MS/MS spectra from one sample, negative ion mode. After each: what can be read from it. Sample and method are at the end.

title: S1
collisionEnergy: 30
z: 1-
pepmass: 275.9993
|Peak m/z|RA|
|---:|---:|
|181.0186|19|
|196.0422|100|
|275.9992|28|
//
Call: Likely formula C9H11NO5S2 ([M-H]-, ion C9H10NO5S2-). RT 85 s.
Assigned peaks: 181.0186 = C8H7NO2S-•; 196.0422 = C9H10NO2S- loss of SO3; 275.9992 = C9H10NO5S2- (precursor)
Candidates for C9H11NO5S2 [M-H]-, with the chance of each: 3-(methylthio)acetaminophen sulfate, CSc1cc(NC(C)=O)ccc1OS(=O)(=O)O, p=18%; none of these, p=82%

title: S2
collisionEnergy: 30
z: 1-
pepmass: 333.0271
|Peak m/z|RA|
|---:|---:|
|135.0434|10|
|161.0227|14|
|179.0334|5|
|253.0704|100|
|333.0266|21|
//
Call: Likely formula C12H14O9S ([M-H]-, ion C12H13O9S-). RT 86 s.
Assigned peaks: 135.0434 = C8H7O2-; 161.0227 = C9H5O3-; 179.0334 = C9H7O4-; 253.0704 = C12H13O6- loss of SO3; 333.0266 = C12H13O9S- (precursor)
Candidates for C12H14O9S [M-H]-, with the chance of each: O=C(C=Cc1ccc(O)c(O)c1)OCC(CO)OS(=O)(=O)O (in silico), p=7%; O=C(C=Cc1ccc(O)c(O)c1)OCC(O)COS(=O)(=O)O (in silico), p=5%; none of these, p=88%

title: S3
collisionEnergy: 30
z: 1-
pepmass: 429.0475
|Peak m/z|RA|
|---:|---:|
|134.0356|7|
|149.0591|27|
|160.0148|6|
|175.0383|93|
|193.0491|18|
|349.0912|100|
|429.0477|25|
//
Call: Likely formula C17H18O11S ([M-H]-, ion C17H17O11S-). Likely class: Cinnamic acids and derivatives. RT 87 s.
Assigned peaks: 149.0591 = C9H9O2-; 175.0383 = C10H7O3-; 193.0491 = C10H9O4-; 349.0912 = C17H17O8- loss of SO3; 429.0477 = C17H17O11S- (precursor)
Candidates for C17H18O11S [M-H]-, with the chance of each: COc1cc(C=CC(=O)OC2CC3(O)CC(OC3=O)C2O)ccc1OS(=O)(=O)O (in silico), p=13%; COc1cc(C=CC(=O)OC2C(O)CC3(O)CC2OC3=O)ccc1OS(=O)(=O)O (in silico), p=4%; COc1cc(C=CC(=O)OC2CC(C(=O)O)=CC(O)C2OS(=O)(=O)O)ccc1O (in silico), p=3%; none of these, p=80%

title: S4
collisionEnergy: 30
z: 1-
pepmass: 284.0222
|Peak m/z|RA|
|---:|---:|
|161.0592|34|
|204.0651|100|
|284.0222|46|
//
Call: Likely formula C11H11NO6S ([M-H]-, ion C11H10NO6S-). RT 88 s.
Assigned peaks: 161.0592 = C10H9O2-; 204.0651 = C11H10NO3- loss of SO3; 284.0222 = C11H10NO6S- (precursor)

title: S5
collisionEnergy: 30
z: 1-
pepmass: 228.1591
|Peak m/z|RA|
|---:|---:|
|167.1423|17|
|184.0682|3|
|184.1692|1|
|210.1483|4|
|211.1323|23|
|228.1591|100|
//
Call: Likely formula C12H23NO3 ([M-H]-, ion C12H22NO3-). RT 88 s.
Assigned peaks: 167.1423 = C11H19O- loss of CH3NO2; 184.1692 = C11H22NO- loss of CO2; 210.1483 = C12H20NO2- loss of H2O; 211.1323 = C12H19O3- loss of NH3; 228.1591 = C12H22NO3- (precursor)
Candidates for C12H23NO3 [M-H]-, with the chance of each: 12-amino-12-oxododecanoic acid, NC(=O)CCCCCCCCCCC(=O)O (in silico), p=12%; none of these, p=88%

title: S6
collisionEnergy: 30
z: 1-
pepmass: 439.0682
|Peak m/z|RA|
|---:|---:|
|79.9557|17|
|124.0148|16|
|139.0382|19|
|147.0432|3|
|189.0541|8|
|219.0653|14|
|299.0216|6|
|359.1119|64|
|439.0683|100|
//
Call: Ion formula C19H19O10S-; adduct and structure open. Another ion of the same compound would help confirm this. RT 89 s.
Assigned peaks: 124.0148 = C6H4O3-•; 139.0382 = C7H7O3-; 147.0432 = C9H7O2-; 189.0541 = C11H9O3-; 219.0653 = C12H11O4-; 299.0216 = C12H11O7S-; 359.1119 = C19H19O7- loss of SO3; 439.0683 = C19H19O10S- (precursor)

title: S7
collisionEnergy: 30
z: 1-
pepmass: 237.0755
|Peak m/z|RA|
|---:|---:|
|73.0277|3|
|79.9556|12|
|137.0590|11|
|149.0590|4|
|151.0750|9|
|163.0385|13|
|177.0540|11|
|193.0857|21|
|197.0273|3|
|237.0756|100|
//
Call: Ion formula C12H13O5-; adduct and structure open. RT 89 s.
Assigned peaks: 73.0277 = C3H5O2-; 137.0590 = C8H9O2-; 149.0590 = C9H9O2- loss of C3H4O3; 151.0750 = C9H11O2- loss of C3H2O3; 163.0385 = C9H7O3- loss of C3H6O2; 177.0540 = C10H9O3- loss of C2H4O2; 193.0857 = C11H13O3- loss of CO2; 237.0756 = C12H13O5- (precursor)

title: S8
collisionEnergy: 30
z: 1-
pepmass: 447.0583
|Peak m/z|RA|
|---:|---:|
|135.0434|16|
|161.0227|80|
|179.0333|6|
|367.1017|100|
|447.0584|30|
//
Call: Likely formula C17H20O12S ([M-H]-, ion C17H19O12S-). RT 90 s.
Assigned peaks: 135.0434 = C8H7O2-; 161.0227 = C9H5O3-; 179.0333 = C9H7O4-; 367.1017 = C17H19O9- loss of SO3; 447.0584 = C17H19O12S- (precursor)

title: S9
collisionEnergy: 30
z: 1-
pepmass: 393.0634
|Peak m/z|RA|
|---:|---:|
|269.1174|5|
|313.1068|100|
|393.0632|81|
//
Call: Likely formula C18H18O8S ([M-H]-, ion C18H17O8S-). Likely class: Furanoid lignans. RT 90 s.
Assigned peaks: 269.1174 = C17H17O3-; 313.1068 = C18H17O5- loss of SO3; 393.0632 = C18H17O8S- (precursor)

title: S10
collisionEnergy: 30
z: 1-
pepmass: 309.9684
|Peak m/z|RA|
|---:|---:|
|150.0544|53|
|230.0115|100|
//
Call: Likely formula C8H9NO8S2 ([M-H]-, ion C8H8NO8S2-). RT 90 s.
Assigned peaks: 150.0544 = C8H8NO2-; 230.0115 = C8H8NO5S- loss of SO3

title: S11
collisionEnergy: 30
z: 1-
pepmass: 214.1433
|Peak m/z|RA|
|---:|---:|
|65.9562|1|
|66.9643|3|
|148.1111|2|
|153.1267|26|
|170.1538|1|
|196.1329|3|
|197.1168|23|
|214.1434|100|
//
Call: Likely formula C11H21NO3 ([M-H]-, ion C11H20NO3-). Likely class: Fatty Acyls. RT 90 s.
Assigned peaks: 148.1111 = C10H14N- loss of CH6O3; 153.1267 = C10H17O- loss of CH3NO2; 170.1538 = C10H20NO- loss of CO2; 196.1329 = C11H18NO2- loss of H2O; 197.1168 = C11H17O3- loss of NH3; 214.1434 = C11H20NO3- (precursor)
Candidates for C11H21NO3 [M-H]-, with the chance of each: 11-amino-11-oxoundecanoic acid, NC(=O)CCCCCCCCCC(=O)O (in silico), p=15%; none of these, p=85%

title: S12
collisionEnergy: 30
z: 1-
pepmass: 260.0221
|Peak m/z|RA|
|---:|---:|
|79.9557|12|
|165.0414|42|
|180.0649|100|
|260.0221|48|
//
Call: Likely formula C9H11NO6S ([M-H]-, ion C9H10NO6S-). RT 91 s.
Assigned peaks: 165.0414 = C8H7NO3-•; 180.0649 = C9H10NO3- loss of SO3; 260.0221 = C9H10NO6S- (precursor)
Candidates for C9H11NO6S [M-H]-, with the chance of each: (4-acetamido-2-methoxyphenyl) hydrogen sulfate, COc1cc(NC(C)=O)ccc1OS(=O)(=O)O, p=33%; none of these, p=67%

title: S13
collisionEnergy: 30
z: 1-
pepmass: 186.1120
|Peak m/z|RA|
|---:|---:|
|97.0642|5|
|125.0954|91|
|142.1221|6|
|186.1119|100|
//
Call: Ion formula C9H16NO3-; adduct and structure open. Likely class: Fatty Acyls. RT 92 s.
Assigned peaks: 97.0642 = C6H9O- loss of C3H7NO2; 125.0954 = C8H13O- loss of CH3NO2; 142.1221 = C8H16NO- loss of CO2; 186.1119 = C9H16NO3- (precursor)

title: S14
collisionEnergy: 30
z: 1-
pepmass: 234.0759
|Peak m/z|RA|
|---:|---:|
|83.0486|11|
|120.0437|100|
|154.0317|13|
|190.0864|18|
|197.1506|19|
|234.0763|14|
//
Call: Best formula C12H13NO4 as [M-H]-; not identified further. RT 92 s.
Assigned peaks: 83.0486 = C5H7O-; 120.0437 = C7H6NO-; 190.0864 = C11H12NO2- loss of CO2; 234.0763 = C12H12NO4- (precursor)

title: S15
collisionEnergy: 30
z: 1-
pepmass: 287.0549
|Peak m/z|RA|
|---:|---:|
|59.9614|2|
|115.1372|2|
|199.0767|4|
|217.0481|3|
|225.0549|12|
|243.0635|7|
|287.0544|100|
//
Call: Likely formula C15H12O6 ([M-H]-, ion C15H11O6-). RT 93 s.
Assigned peaks: 217.0481 = C12H9O4- loss of C3H2O2; 225.0549 = C14H9O3- loss of CH2O3; 243.0635 = C14H11O4- loss of CO2; 287.0544 = C15H11O6- (precursor)
Candidates for C15H12O6 [M-H]-, with the chance of each: 5,5'-Methylenedisalicylic acid, O=C(O)c1cc(Cc2ccc(O)c(C(=O)O)c2)ccc1O, p=11%; none of these, p=89%

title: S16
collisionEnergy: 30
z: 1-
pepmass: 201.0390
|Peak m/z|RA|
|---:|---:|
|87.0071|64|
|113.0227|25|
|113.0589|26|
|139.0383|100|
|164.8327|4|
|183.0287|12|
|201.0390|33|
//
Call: Ion formula C8H9O6-; adduct and structure open. RT 96 s.
Assigned peaks: 87.0071 = C3H3O3-; 113.0227 = C5H5O3- loss of C3H4O3; 113.0589 = C6H9O2- loss of C2O4; 139.0383 = C7H7O3- loss of CH2O3; 183.0287 = C8H7O5- loss of H2O; 201.0390 = C8H9O6- (precursor)

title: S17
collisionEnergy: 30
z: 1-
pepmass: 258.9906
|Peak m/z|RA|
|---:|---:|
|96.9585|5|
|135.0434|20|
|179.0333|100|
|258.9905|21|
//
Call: Likely formula C9H8O7S ([M-H]-, ion C9H7O7S-). RT 101 s.
Assigned peaks: 96.9585 = HO4S-; 135.0434 = C8H7O2-; 179.0333 = C9H7O4- loss of SO3; 258.9905 = C9H7O7S- (precursor)

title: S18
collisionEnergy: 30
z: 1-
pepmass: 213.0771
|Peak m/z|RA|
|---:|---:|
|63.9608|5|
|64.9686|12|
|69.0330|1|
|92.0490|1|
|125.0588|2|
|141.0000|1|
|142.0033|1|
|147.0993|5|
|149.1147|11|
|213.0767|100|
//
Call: No annotation. RT 102 s.

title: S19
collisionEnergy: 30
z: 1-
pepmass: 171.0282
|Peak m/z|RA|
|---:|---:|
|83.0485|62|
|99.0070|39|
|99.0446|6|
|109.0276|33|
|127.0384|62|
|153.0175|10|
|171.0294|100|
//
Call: Best formula C7H8O5 as [M-H]-; not identified further. RT 104 s.
Assigned peaks: 83.0485 = C5H7O- loss of C2O4; 99.0070 = C4H3O3- loss of C3H4O2; 99.0446 = C5H7O2- loss of C2O3; 109.0276 = C6H5O2- loss of CH2O3; 127.0384 = C6H7O3- loss of CO2; 153.0175 = C7H5O4- loss of H2O; 171.0294 = C7H7O5- (precursor)

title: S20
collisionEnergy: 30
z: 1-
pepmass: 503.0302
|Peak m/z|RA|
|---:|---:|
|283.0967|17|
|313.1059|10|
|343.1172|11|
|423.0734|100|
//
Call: Likely formula C19H20O12S2 ([M-H]-, ion C19H19O12S2-). RT 105 s.
Assigned peaks: 313.1059 = C18H17O5-; 423.0734 = C19H19O9S- loss of SO3
Candidates for C19H20O12S2 [M-H]-, with the chance of each: COc1cc(C2OCC3C(c4ccc(OS(=O)(=O)O)c(O)c4)OCC23)ccc1OS(=O)(=O)O (in silico), p=7%; COc1cc(C2OCC3C(c4ccc(O)c(OS(=O)(=O)O)c4)OCC23)ccc1OS(=O)(=O)O (in silico), p=6%; COc1cc(C2OCC3C(c4ccc(OS(=O)(=O)O)c(OS(=O)(=O)O)c4)OCC23)ccc1O (in silico), p=3%; none of these, p=84%

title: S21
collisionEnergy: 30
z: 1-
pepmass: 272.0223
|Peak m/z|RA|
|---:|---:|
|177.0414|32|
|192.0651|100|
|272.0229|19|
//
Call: Likely formula C10H11NO6S ([M-H]-, ion C10H10NO6S-). RT 106 s.
Assigned peaks: 177.0414 = C9H7NO3-•; 192.0651 = C10H10NO3- loss of SO3; 272.0229 = C10H10NO6S- (precursor)
Candidates for C10H11NO6S [M-H]-, with the chance of each: COc1cc(C=CC(=O)NS(=O)(=O)O)ccc1O (in silico), p=15%; none of these, p=85%

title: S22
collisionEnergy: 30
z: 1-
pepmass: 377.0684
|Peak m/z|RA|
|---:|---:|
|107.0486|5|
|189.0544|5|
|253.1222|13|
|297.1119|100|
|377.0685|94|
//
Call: Likely formula C18H18O7S ([M-H]-, ion C18H17O7S-). RT 108 s.
Assigned peaks: 107.0486 = C7H7O-; 189.0544 = C11H9O3-; 253.1222 = C17H17O2-; 297.1119 = C18H17O4- loss of SO3; 377.0685 = C18H17O7S- (precursor)
Candidates for C18H18O7S [M-H]-, with the chance of each: Enterolactone 3''-sulfate, O=C1OCC(Cc2cccc(OS(=O)(=O)O)c2)C1Cc1cccc(O)c1, p=27%; Enterolactone 3'-sulfate, O=C1OCC(Cc2cccc(O)c2)C1Cc1cccc(OS(=O)(=O)O)c1, p=27%; none of these, p=46%

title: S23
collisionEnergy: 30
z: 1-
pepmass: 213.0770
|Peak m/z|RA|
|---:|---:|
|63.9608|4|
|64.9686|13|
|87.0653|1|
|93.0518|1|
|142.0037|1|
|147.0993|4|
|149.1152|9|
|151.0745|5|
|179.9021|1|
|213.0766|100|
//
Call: No annotation. RT 109 s.

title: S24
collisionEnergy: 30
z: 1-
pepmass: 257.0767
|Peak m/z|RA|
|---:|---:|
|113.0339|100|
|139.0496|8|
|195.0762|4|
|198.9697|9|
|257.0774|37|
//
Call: Likely formula C10H14N2O6 ([M-H]-, ion C10H13N2O6-). RT 110 s.
Assigned peaks: 113.0339 = C4H5N2O2-; 139.0496 = C6H7N2O2-; 195.0762 = C9H11N2O3- loss of CH2O3; 257.0774 = C10H13N2O6- (precursor)

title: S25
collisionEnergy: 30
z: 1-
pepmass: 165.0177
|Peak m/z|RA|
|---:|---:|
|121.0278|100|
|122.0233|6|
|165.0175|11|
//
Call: Likely formula C8H6O4 ([M-H]-, ion C8H5O4-). RT 111 s.
Assigned peaks: 121.0278 = C7H5O2- loss of CO2; 165.0175 = C8H5O4- (precursor)

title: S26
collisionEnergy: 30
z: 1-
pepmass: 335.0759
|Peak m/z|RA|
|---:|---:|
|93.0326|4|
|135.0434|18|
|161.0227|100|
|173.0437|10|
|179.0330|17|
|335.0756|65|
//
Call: Likely formula C16H16O8 ([M-H]-, ion C16H15O8-). RT 113 s.
Assigned peaks: 93.0326 = C6H5O-; 135.0434 = C8H7O2-; 161.0227 = C9H5O3-; 173.0437 = C7H9O5-; 179.0330 = C9H7O4-; 335.0756 = C16H15O8- (precursor)
Candidates for C16H16O8 [M-H]-, with the chance of each: 3-Caffeoylquinic acid lactone, O=C(C=Cc1ccc(O)c(O)c1)OC1CC2(O)CC(OC2=O)C1O, p=10%; 4-Caffeoyl-1,5-quinide, O=C(C=Cc1ccc(O)c(O)c1)OC1C(O)CC2(O)CC1OC2=O, p=9%; 4-o-caffeoylshikimic acid, O=C(C=Cc1ccc(O)c(O)c1)OC1C(O)C=C(C(=O)O)CC1O, p=4%; Dactylifric acid, O=C(C=Cc1ccc(O)c(O)c1)OC1C=C(C(=O)O)CC(O)C1O, p=4%; O=C(C=Cc1ccc(O)c(O)c1)OC1CC2(O)CC(O)C1OC2=O, p=3%; none of these, p=70%

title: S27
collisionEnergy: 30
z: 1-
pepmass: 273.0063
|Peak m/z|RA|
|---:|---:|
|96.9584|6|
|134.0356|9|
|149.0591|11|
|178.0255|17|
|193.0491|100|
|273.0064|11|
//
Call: Likely formula C10H10O7S ([M-H]-, ion C10H9O7S-). Likely class: Cinnamic acids and derivatives. RT 116 s.
Assigned peaks: 96.9584 = HO4S-; 149.0591 = C9H9O2-; 178.0255 = C9H6O4-•; 193.0491 = C10H9O4- loss of SO3; 273.0064 = C10H9O7S- (precursor)
Candidates for C10H10O7S [M-H]-, with the chance of each: ferulic acid 4-sulfate, COc1cc(C=CC(=O)O)ccc1OS(=O)(=O)O, p=48%; Isoferulic acid 3-sulfate, COc1ccc(C=CC(=O)O)cc1OS(=O)(=O)O, p=9%; none of these, p=43%

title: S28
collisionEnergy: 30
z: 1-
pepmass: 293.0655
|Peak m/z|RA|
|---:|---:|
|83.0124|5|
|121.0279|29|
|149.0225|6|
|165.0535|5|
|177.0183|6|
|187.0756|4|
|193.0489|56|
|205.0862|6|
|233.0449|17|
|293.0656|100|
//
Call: Ion formula C14H13O7-; adduct and structure open. RT 117 s.
Assigned peaks: 83.0124 = C4H3O2-; 121.0279 = C7H5O2-; 149.0225 = C8H5O3-; 165.0535 = C9H9O3-; 177.0183 = C9H5O4-; 187.0756 = C12H11O2-; 193.0489 = C10H9O4-; 205.0862 = C12H13O3- loss of C2O4; 233.0449 = C12H9O5- loss of C2H4O2; 293.0656 = C14H13O7- (precursor)

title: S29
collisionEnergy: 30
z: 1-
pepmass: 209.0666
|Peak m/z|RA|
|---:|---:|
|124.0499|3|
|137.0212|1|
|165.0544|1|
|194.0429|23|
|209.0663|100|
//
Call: Ion formula C8H9N4O3-; adduct and structure open. Likely class: Imidazopyrimidines. RT 122 s.
Assigned peaks: 124.0499 = C5H6N3O- loss of C3H3NO2; 194.0429 = C7H6N4O3-•; 209.0663 = C8H9N4O3- (precursor)

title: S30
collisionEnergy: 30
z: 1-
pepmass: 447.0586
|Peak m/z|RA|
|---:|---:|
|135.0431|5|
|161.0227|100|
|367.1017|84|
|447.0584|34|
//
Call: Likely formula C17H20O12S ([M-H]-, ion C17H19O12S-). RT 122 s.
Assigned peaks: 135.0431 = C8H7O2-; 161.0227 = C9H5O3-; 367.1017 = C17H19O9- loss of SO3; 447.0584 = C17H19O12S- (precursor)

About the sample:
Sample origin: Homo sapiens
MS platform: Thermo Q Exactive Plus Orbitrap
Study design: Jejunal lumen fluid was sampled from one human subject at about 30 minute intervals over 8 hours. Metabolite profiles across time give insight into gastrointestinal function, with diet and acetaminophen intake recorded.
Method: HILIC, negative mode
Material: jejunum lumen supernatant
Time: time point 11
Run details: factor: Time point 11
Study: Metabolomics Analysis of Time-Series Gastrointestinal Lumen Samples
